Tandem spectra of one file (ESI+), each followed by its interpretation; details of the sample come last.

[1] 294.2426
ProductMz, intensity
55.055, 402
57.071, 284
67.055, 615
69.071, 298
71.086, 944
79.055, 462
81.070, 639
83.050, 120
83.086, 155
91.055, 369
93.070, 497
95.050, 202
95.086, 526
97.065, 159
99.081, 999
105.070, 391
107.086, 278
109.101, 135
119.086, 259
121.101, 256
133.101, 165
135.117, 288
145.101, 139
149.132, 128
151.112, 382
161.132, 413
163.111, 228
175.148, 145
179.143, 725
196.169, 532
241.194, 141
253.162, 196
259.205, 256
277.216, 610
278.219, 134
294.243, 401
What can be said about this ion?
Composition C18H32NO2+; not identified further. It comes off at 702 s.
Assigned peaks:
  294.243: precursor
  196.169: C12H22NO+ (C6H10O lost)
  179.143: C12H19O+ (C6H13NO lost)
  175.148: C13H19+ (C5H13NO2 lost)
  163.111: C11H15O+ (C7H17NO lost)
  161.132: C12H17+ (C6H15NO2 lost)
  151.112: C10H15O+ (C8H17NO lost)
  149.132: C11H17+ (C7H15NO2 lost)
  145.101: C11H13+ (C7H19NO2 lost)
  135.117: C10H15+ (C8H17NO2 lost)
  133.101: C10H13+ (C8H19NO2 lost)
  121.101: C9H13+ (C9H19NO2 lost)
  119.086: C9H11+ (C9H21NO2 lost)
  109.101: C8H13+ (C10H19NO2 lost)
  107.086: C8H11+ (C10H21NO2 lost)
  105.070: C8H9+ (C10H23NO2 lost)
  99.081: C6H11O+ (C12H21NO lost)
  97.065: C6H9O+ (C12H23NO lost)
  95.086: C7H11+ (C11H21NO2 lost)
  95.050: C6H7O+ (C12H25NO lost)
  93.070: C7H9+
  91.055: C7H7+
  83.086: C6H11+
  83.050: C5H7O+
  81.070: C6H9+
  79.055: C6H7+
  71.086: C5H11+
  69.071: C5H9+
  67.055: C5H7+
  57.071: C4H9+
  55.055: C4H7+

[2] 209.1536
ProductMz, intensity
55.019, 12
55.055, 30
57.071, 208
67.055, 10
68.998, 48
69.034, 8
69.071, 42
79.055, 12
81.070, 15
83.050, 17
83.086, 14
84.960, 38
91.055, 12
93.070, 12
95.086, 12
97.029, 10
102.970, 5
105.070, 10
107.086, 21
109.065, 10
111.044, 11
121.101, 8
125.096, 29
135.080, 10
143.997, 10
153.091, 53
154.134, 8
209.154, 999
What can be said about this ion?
Composition C13H21O2+; not identified further. It comes off at 689 s.
Assigned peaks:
  209.154: precursor
  153.091: C9H13O2+ (C4H8 lost)
  135.080: C9H11O+ (C4H10O lost)
  125.096: C8H13O+ (C5H8O lost)
  111.044: C6H7O2+ (C7H14 lost)
  109.065: C7H9O+ (C6H12O lost)
  107.086: C8H11+ (C5H10O2 lost)
  105.070: C8H9+ (C5H12O2 lost)
  97.029: C5H5O2+ (C8H16 lost)
  95.086: C7H11+ (C6H10O2 lost)
  93.070: C7H9+ (C6H12O2 lost)
  91.055: C7H7+ (C6H14O2 lost)
  83.086: C6H11+ (C7H10O2 lost)
  83.050: C5H7O+ (C8H14O lost)
  81.070: C6H9+ (C7H12O2 lost)
  79.055: C6H7+ (C7H14O2 lost)
  69.071: C5H9+ (C8H12O2 lost)
  68.998: C3HO2+ (C10H20 lost)
  67.055: C5H7+ (C8H14O2 lost)
  57.071: C4H9+ (C9H12O2 lost)
  55.055: C4H7+ (C9H14O2 lost)
  55.019: C3H3O+ (C10H18O lost)

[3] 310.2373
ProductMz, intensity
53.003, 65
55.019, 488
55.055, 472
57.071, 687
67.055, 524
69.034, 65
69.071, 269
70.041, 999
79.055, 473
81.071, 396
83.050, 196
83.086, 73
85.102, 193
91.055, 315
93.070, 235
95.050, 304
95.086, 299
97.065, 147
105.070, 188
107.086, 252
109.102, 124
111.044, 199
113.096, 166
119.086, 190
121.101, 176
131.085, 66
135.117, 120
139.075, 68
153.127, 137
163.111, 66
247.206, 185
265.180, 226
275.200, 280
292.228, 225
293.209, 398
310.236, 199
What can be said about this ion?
Composition C18H32NO3+; not identified further. It comes off at 693 s.
Assigned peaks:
  310.236: precursor
  292.228: C18H30NO2+ (H2O lost)
  275.200: C18H27O2+ (H2O + NH3 lost)
  265.180: C16H25O3+ (C2H7N lost)
  247.206: C17H27O+ (CH5NO2 lost)
  153.127: C10H17O+ (C8H15NO2 lost)
  139.075: C8H11O2+ (C10H21NO lost)
  135.117: C10H15+ (C8H17NO3 lost)
  131.085: C10H11+ (C8H21NO3 lost)
  121.101: C9H13+ (C9H19NO3 lost)
  119.086: C9H11+ (C9H21NO3 lost)
  113.096: C7H13O+ (C11H19NO2 lost)
  111.044: C6H7O2+ (C12H25NO lost)
  109.102: C8H13+
  107.086: C8H11+
  105.070: C8H9+
  97.065: C6H9O+
  95.086: C7H11+
  95.050: C6H7O+
  93.070: C7H9+
  91.055: C7H7+
  85.102: C6H13+
  83.086: C6H11+
  83.050: C5H7O+
  81.071: C6H9+
  79.055: C6H7+
  69.071: C5H9+
  69.034: C4H5O+
  67.055: C5H7+
  57.071: C4H9+
  55.055: C4H7+
  55.019: C3H3O+
  53.003: C3HO+

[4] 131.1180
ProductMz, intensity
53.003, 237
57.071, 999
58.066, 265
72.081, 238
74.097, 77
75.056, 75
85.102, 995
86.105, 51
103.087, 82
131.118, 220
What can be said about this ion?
C6H15N2O+; most likely C6H14N2O as [M+H]+. No structure assigned. It comes off at 696 s.
Structure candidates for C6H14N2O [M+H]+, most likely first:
  0.31 N-butyl-N-ethylnitrous amide, CCCCN(CC)N=O
  0.69 none of these
Assigned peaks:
  131.118: precursor
  103.087: C4H11N2O+ (C2H4 lost)
  75.056: C2H7N2O+ (C4H8 lost)
  74.097: C4H12N+ (C2H3NO lost)
  72.081: C4H10N+ (C2H5NO lost)
  58.066: C3H8N+ (C3H7NO lost)
  57.071: C4H9+ (C2H6N2O lost)
  53.003: C3HO+ (C3H14N2 lost)

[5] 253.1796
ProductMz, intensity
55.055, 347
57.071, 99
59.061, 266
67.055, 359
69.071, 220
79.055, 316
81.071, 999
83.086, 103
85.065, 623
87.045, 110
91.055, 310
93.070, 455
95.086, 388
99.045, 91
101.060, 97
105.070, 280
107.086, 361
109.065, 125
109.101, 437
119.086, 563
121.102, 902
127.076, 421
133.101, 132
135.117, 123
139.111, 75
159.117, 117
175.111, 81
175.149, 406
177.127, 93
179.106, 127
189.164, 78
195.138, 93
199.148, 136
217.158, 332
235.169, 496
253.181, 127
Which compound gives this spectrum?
C15H25O3+; most likely C15H24O3 as [M+H]+. No structure assigned. It comes off at 665 s.
Structure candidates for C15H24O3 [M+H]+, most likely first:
  0.15 tricinonoic acid, C=C(C=CC(CCC(C)=O)C(C)C)CCC(=O)O
  0.08 7-methylidene-10-oxo-4-propan-2-ylundec-5-enoic acid, C=C(C=CC(CCC(=O)O)C(C)C)CCC(C)=O
  0.77 none of these
Assigned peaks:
  253.181: precursor
  235.169: C15H23O2+ (H2O lost)
  217.158: C15H21O+ (2 H2O lost)
  199.148: C15H19+ (3 H2O lost)
  195.138: C12H19O2+ (C3H6O lost)
  189.164: C14H21+ (CH2O2 + H2O lost)
  179.106: C11H15O2+ (C4H10O lost)
  177.127: C12H17O+ (C3H8O2 lost)
  175.149: C13H19+ (C2H6O3 lost)
  159.117: C12H15+ (C3H10O3 lost)
  139.111: C9H15O+ (C6H10O2 lost)
  135.117: C10H15+ (C5H10O3 lost)
  133.101: C10H13+ (C5H12O3 lost)
  127.076: C7H11O2+ (C8H14O lost)
  121.102: C9H13+ (C6H12O3 lost)
  119.086: C9H11+ (C6H14O3 lost)
  109.101: C8H13+ (C7H12O3 lost)
  109.065: C7H9O+ (C8H16O2 lost)
  107.086: C8H11+ (C7H14O3 lost)
  105.070: C8H9+ (C7H16O3 lost)
  101.060: C5H9O2+ (C10H16O lost)
  99.045: C5H7O2+ (C10H18O lost)
  95.086: C7H11+ (C8H14O3 lost)
  93.070: C7H9+ (C8H16O3 lost)
  91.055: C7H7+ (C8H18O3 lost)
  87.045: C4H7O2+ (C11H18O lost)
  85.065: C5H9O+ (C10H16O2 lost)
  83.086: C6H11+ (C9H14O3 lost)
  81.071: C6H9+ (C9H16O3 lost)
  79.055: C6H7+ (C9H18O3 lost)
  69.071: C5H9+ (C10H16O3 lost)
  67.055: C5H7+ (C10H18O3 lost)
  57.071: C4H9+ (C11H16O3 lost)
  55.055: C4H7+ (C11H18O3 lost)

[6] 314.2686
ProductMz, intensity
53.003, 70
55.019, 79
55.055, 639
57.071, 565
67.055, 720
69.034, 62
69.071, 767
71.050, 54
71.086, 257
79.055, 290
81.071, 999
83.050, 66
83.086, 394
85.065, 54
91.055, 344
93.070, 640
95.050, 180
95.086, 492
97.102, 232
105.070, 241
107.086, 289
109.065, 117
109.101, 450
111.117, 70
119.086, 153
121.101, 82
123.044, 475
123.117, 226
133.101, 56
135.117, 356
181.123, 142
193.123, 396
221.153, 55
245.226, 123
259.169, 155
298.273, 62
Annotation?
Composition C18H36NO3+; not identified further. It comes off at 692 s.
Assigned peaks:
  135.117: C10H15+ (C8H21NO3 lost)
  133.101: C10H13+ (C8H23NO3 lost)
  123.117: C9H15+ (C9H21NO3 lost)
  123.044: C7H7O2+ (C11H29NO lost)
  121.101: C9H13+ (C9H23NO3 lost)
  119.086: C9H11+ (C9H25NO3 lost)
  111.117: C8H15+
  109.101: C8H13+
  109.065: C7H9O+
  107.086: C8H11+
  105.070: C8H9+
  97.102: C7H13+
  95.086: C7H11+
  95.050: C6H7O+
  93.070: C7H9+
  91.055: C7H7+
  85.065: C5H9O+
  83.086: C6H11+
  83.050: C5H7O+
  81.071: C6H9+
  79.055: C6H7+
  71.086: C5H11+
  71.050: C4H7O+
  69.071: C5H9+
  69.034: C4H5O+
  67.055: C5H7+
  57.071: C4H9+
  55.055: C4H7+
  55.019: C3H3O+
  53.003: C3HO+

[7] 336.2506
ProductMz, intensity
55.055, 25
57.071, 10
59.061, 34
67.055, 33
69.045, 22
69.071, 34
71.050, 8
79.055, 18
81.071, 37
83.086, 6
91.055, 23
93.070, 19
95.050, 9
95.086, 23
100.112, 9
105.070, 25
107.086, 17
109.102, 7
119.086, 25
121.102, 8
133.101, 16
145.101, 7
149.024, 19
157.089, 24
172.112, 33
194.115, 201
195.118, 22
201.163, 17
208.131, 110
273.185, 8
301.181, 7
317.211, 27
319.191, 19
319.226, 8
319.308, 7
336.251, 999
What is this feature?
Composition C18H35NNaO3+; not identified further. Another ion of the same compound would help confirm this. It comes off at 687 s.
Assigned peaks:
  336.251: precursor
  208.131: C10H19NNaO2+ (C8H16O lost)
  201.163: C15H21+ (C3H14NNaO3 lost)
  194.115: C9H17NNaO2+ (C9H18O lost)
  133.101: C10H13+
  121.102: C9H13+
  119.086: C9H11+
  107.086: C8H11+
  105.070: C8H9+
  100.112: C6H14N+
  95.086: C7H11+
  95.050: C6H7O+
  93.070: C7H9+
  91.055: C7H7+
  81.071: C6H9+
  79.055: C6H7+
  69.071: C5H9+
  67.055: C5H7+
  57.071: C4H9+
  55.055: C4H7+

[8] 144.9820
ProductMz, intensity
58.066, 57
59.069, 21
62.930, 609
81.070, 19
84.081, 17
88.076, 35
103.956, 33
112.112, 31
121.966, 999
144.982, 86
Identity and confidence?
Not annotated. It comes off at 669 s.

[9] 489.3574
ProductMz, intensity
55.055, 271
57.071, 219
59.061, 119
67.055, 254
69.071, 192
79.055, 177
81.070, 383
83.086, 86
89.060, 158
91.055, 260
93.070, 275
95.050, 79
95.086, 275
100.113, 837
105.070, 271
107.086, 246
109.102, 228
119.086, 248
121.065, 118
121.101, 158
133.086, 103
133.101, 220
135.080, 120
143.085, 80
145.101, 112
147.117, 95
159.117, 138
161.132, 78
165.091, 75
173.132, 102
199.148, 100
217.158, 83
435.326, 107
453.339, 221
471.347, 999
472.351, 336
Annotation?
Composition C30H49O5+; not identified further. It comes off at 704 s.
Assigned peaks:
  471.347: C30H47O4+ (H2O lost)
  453.339: C30H45O3+ (2 H2O lost)
  435.326: C30H43O2+ (3 H2O lost)
  217.158: C15H21O+
  199.148: C15H19+
  173.132: C13H17+
  165.091: C10H13O2+
  161.132: C12H17+
  159.117: C12H15+
  147.117: C11H15+
  145.101: C11H13+
  143.085: C11H11+
  135.080: C9H11O+
  133.101: C10H13+
  121.101: C9H13+
  121.065: C8H9O+
  119.086: C9H11+
  109.102: C8H13+
  107.086: C8H11+
  105.070: C8H9+
  95.086: C7H11+
  95.050: C6H7O+
  93.070: C7H9+
  91.055: C7H7+
  83.086: C6H11+
  81.070: C6H9+
  79.055: C6H7+
  69.071: C5H9+
  67.055: C5H7+
  57.071: C4H9+
  55.055: C4H7+

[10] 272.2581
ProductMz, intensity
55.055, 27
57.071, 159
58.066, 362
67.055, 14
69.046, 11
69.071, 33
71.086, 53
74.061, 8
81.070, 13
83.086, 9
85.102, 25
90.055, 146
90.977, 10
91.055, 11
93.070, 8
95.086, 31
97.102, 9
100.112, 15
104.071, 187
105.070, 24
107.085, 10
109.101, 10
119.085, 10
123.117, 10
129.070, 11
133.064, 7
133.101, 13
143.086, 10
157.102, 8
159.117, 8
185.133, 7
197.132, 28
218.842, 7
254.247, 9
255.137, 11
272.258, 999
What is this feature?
Composition C16H34NO2+; not identified further. It comes off at 672 s.
Assigned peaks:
  272.258: precursor
  105.070: C8H9+ (C8H25NO2 lost)
  104.071: C4H10NO2+ (C12H24 lost)
  100.112: C6H14N+ (C10H20O2 lost)
  95.086: C7H11+ (C9H23NO2 lost)
  90.055: C3H8NO2+ (C13H26 lost)
  85.102: C6H13+ (C10H21NO2 lost)
  71.086: C5H11+
  69.071: C5H9+
  58.066: C3H8N+
  57.071: C4H9+
  55.055: C4H7+

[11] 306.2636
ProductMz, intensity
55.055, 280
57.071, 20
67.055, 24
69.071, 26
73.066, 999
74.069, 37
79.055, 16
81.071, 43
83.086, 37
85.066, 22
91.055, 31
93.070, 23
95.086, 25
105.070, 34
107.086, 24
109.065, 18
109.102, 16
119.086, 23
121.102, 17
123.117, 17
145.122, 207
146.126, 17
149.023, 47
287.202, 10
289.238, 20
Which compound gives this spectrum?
Composition C16H36NO4+; not identified further. It comes off at 694 s.
Structure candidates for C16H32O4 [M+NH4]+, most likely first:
  0.34 1,6,11,16-tetraoxacycloicosane, C1CCOCCCCOCCCCOCCCCOC1
  0.66 none of these
Assigned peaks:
  145.122: C8H17O2+ (C8H19NO2 lost)
  81.071: C6H9+
  73.066: C4H9O+
  55.055: C4H7+

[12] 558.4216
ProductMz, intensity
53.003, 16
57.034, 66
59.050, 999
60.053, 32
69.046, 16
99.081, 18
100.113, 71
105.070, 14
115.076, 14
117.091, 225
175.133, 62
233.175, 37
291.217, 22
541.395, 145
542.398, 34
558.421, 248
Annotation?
[M+NH4]+ of C27H56O10: PPG (9), CC(O)COC(C)COC(C)COC(C)COC(C)COC(C)COC(C)COC(C)COC(C)CO. Likely class: Organooxygen compounds. It comes off at 677 s.
Structure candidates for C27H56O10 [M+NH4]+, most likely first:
  0.95 PPG (9), CC(O)COC(C)COC(C)COC(C)COC(C)COC(C)COC(C)COC(C)COC(C)CO
  0.05 none of these
Assigned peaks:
  558.421: precursor
  541.395: C27H57O10+ (NH3 lost)
  175.133: C9H19O3+
  117.091: C6H13O2+
  59.050: C3H7O+
  57.034: C3H5O+

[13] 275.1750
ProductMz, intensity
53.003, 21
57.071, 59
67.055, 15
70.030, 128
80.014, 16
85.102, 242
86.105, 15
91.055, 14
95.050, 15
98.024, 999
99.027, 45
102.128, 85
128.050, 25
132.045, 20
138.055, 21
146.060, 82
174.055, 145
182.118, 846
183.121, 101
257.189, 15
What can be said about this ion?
C16H23N2O2+; most likely C16H22N2O2 as [M+H]+. No structure assigned. Likely class: Benzene and substituted derivatives. It comes off at 690 s.
Assigned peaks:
  182.118: C10H16NO2+ (C6H7N lost)
  174.055: C10H8NO2+ (C6H15N lost)
  146.060: C9H8NO+ (C7H15NO lost)
  102.128: C6H16N+ (C10H7NO2 lost)
  98.024: C4H4NO2+ (C12H19N lost)
  85.102: C6H13+ (C10H10N2O2 lost)
  70.030: C3H4NO+
  57.071: C4H9+

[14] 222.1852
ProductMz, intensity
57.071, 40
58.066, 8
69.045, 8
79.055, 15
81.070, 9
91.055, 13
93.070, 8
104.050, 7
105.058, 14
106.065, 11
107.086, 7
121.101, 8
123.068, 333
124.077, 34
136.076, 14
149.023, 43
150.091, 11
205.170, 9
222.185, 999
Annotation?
C14H24NO+; most likely C14H23NO as [M+H]+. No structure assigned. It comes off at 680 s.
Assigned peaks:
  222.185: precursor
  136.076: C8H10NO+ (C6H14 lost)
  124.077: C7H10NO+ (C7H14 lost)
  123.068: C7H9NO+•
  79.055: C6H7+ (C8H17NO lost)
  57.071: C4H9+ (C10H15NO lost)

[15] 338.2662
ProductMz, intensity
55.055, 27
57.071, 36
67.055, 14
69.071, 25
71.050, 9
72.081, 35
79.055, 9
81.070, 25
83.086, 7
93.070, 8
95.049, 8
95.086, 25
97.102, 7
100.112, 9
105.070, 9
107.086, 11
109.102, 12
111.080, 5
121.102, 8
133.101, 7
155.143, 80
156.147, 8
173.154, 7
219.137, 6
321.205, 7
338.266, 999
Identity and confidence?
Composition C18H37NNaO3+; not identified further. Another ion of the same compound would help confirm this. It comes off at 684 s.
Assigned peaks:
  338.266: precursor
  173.154: C10H21O2+ (C8H16NNaO lost)
  155.143: C10H19O+ (C8H18NNaO2 lost)
  133.101: C10H13+
  121.102: C9H13+
  111.080: C7H11O+
  109.102: C8H13+
  107.086: C8H11+
  105.070: C8H9+
  100.112: C6H14N+
  97.102: C7H13+
  95.086: C7H11+
  95.049: C6H7O+
  93.070: C7H9+
  83.086: C6H11+
  81.070: C6H9+
  79.055: C6H7+
  72.081: C4H10N+
  71.050: C4H7O+
  69.071: C5H9+
  67.055: C5H7+
  57.071: C4H9+
  55.055: C4H7+

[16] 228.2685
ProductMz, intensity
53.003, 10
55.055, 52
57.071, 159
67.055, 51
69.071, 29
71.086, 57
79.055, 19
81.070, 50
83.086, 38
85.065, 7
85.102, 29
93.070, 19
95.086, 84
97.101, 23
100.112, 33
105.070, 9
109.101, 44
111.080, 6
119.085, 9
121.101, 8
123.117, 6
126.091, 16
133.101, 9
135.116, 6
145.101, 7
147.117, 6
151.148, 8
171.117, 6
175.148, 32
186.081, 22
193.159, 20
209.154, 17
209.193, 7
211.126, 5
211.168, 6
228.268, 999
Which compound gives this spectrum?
Composition C15H34N+; not identified further. It comes off at 697 s.
Assigned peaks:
  228.268: precursor
  97.101: C7H13+ (C8H21N lost)
  85.102: C6H13+ (C9H21N lost)
  83.086: C6H11+ (C9H23N lost)
  71.086: C5H11+ (C10H23N lost)
  69.071: C5H9+ (C10H25N lost)
  57.071: C4H9+ (C11H25N lost)
  55.055: C4H7+ (C11H27N lost)

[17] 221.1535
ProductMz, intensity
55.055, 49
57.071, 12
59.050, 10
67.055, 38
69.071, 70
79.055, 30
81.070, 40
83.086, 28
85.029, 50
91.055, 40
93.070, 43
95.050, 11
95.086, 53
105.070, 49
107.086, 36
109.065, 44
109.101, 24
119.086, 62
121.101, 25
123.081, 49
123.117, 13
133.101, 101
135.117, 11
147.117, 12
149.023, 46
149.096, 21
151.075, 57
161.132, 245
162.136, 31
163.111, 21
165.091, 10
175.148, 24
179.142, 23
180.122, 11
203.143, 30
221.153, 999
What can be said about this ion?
Composition C14H21O2+; not identified further. It comes off at 692 s.
Assigned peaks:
  221.153: precursor
  203.143: C14H19O+ (H2O lost)
  175.148: C13H19+ (CH2O2 lost)
  165.091: C10H13O2+ (C4H8 lost)
  163.111: C11H15O+ (C3H6O lost)
  161.132: C12H17+ (C2H4O2 lost)
  151.075: C9H11O2+ (C5H10 lost)
  149.096: C10H13O+ (C4H8O lost)
  147.117: C11H15+ (C3H6O2 lost)
  135.117: C10H15+ (C4H6O2 lost)
  133.101: C10H13+ (C4H8O2 lost)
  123.117: C9H15+ (C5H6O2 lost)
  123.081: C8H11O+ (C6H10O lost)
  121.101: C9H13+ (C5H8O2 lost)
  119.086: C9H11+ (C5H10O2 lost)
  109.101: C8H13+ (C6H8O2 lost)
  109.065: C7H9O+ (C7H12O lost)
  107.086: C8H11+ (C6H10O2 lost)
  105.070: C8H9+ (C6H12O2 lost)
  95.086: C7H11+ (C7H10O2 lost)
  95.050: C6H7O+ (C8H14O lost)
  93.070: C7H9+ (C7H12O2 lost)
  91.055: C7H7+ (C7H14O2 lost)
  85.029: C4H5O2+ (C10H16 lost)
  83.086: C6H11+ (C8H10O2 lost)
  81.070: C6H9+ (C8H12O2 lost)
  79.055: C6H7+ (C8H14O2 lost)
  69.071: C5H9+ (C9H12O2 lost)
  67.055: C5H7+ (C9H14O2 lost)
  57.071: C4H9+ (C10H12O2 lost)
  55.055: C4H7+ (C10H14O2 lost)

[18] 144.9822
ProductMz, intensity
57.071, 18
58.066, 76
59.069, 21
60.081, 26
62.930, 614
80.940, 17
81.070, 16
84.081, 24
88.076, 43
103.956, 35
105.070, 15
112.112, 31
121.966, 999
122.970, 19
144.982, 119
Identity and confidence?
Unknown. It comes off at 679 s.

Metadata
Source given for the study: Water
Sample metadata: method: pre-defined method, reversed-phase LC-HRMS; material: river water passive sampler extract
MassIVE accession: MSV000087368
